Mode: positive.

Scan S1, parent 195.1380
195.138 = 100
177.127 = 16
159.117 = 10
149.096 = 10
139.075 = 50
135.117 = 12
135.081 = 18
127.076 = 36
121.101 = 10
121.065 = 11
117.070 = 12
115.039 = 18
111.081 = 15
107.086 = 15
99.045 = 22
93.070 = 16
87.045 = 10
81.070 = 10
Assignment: Ion formula C12H19O2+; adduct and structure open. (p = 1.00). It comes off at 522 s.
Peak formulas, by exact mass: 195.138 = precursor; 177.127 = C12H17O+; 159.117 = C12H15+; 149.096 = C10H13O+; 139.075 = C8H11O2+; 135.117 = C10H15+; 135.081 = C9H11O+; 127.076 = C7H11O2+; 121.101 = C9H13+; 121.065 = C8H9O+; 117.070 = C9H9+; 111.081 = C7H11O+; 107.086 = C8H11+; 99.045 = C5H7O2+; 93.070 = C7H9+; 87.045 = C4H7O2+; 81.070 = C6H9+

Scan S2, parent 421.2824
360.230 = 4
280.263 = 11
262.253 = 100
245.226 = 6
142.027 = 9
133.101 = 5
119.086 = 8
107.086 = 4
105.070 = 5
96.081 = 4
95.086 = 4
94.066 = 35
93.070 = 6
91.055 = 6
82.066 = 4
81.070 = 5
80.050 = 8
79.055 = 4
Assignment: Likely formula C20H41N2O5P ([M+H]+, ion C20H42N2O5P+). Class: Organic phosphoric acids and derivatives. (p = 0.98). It comes off at 522 s.
Ranked candidates for C20H41N2O5P [M+H]+: CCCCCCCCCC=CCCC=CC(O)C(N)COP(=O)(O)OCCN (in silico): 0.16; something else: 0.84
Peak formulas, by exact mass: 360.230 = C18H35NO4P+; 280.263 = C18H34NO+; 262.253 = C18H32N+; 245.226 = C18H29+; 142.027 = C2H9NO4P+; 119.086 = C9H11+; 105.070 = C8H9+; 95.086 = C7H11+; 94.066 = C6H8N+; 93.070 = C7H9+; 91.055 = C7H7+; 81.070 = C6H9+; 80.050 = C5H6N+; 79.055 = C6H7+

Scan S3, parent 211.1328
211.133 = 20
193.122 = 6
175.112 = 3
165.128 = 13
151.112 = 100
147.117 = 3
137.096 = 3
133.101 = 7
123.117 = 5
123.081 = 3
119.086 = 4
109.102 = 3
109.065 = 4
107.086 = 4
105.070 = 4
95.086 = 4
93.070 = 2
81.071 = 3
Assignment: Likely formula C12H18O3 ([M+H]+, ion C12H19O3+). (p = 0.92). It comes off at 524 s.
Ranked candidates for C12H18O3 [M+H]+: Jasmonic acid, CCC=CCC1C(=O)CCC1CC(=O)O: 0.21; CCCc1oc(CCC(=O)O)c(C)c1C (in silico): 0.09; something else: 0.70
Peak formulas, by exact mass: 211.133 = precursor; 193.122 = C12H17O2+; 165.128 = C11H17O+; 151.112 = C10H15O+; 123.117 = C9H15+; 119.086 = C9H11+

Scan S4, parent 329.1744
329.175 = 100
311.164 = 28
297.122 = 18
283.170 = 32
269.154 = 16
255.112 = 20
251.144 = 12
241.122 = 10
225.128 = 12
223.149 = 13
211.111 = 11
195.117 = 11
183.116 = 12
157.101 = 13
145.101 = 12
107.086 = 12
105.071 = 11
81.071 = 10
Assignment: Ion formula C20H25O4+; adduct and structure open. (p = 1.00). It comes off at 523 s.
Peak formulas, by exact mass: 329.175 = precursor; 311.164 = C20H23O3+; 283.170 = C19H23O2+; 269.154 = C18H21O2+; 251.144 = C18H19O+; 225.128 = C16H17O+; 223.149 = C17H19+; 195.117 = C15H15+; 157.101 = C12H13+; 107.086 = C8H11+; 105.071 = C8H9+; 81.071 = C6H9+

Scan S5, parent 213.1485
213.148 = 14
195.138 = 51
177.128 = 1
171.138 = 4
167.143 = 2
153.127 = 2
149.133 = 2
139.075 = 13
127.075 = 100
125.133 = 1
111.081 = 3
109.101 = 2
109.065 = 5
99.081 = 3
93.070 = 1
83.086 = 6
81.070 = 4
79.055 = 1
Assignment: Ion formula C12H21O3+; adduct and structure open. (p = 1.00). It comes off at 522 s.
Peak formulas, by exact mass: 213.148 = precursor; 195.138 = C12H19O2+; 171.138 = C10H19O2+; 139.075 = C8H11O2+; 127.075 = C7H11O2+; 109.065 = C7H9O+; 83.086 = C6H11+

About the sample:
Source given for the study: environmental samples
Mass spectrometer: Q Exactive
Preparation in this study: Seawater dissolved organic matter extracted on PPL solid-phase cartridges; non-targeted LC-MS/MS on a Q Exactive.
Extract: PPL solid-phase extraction
Setting: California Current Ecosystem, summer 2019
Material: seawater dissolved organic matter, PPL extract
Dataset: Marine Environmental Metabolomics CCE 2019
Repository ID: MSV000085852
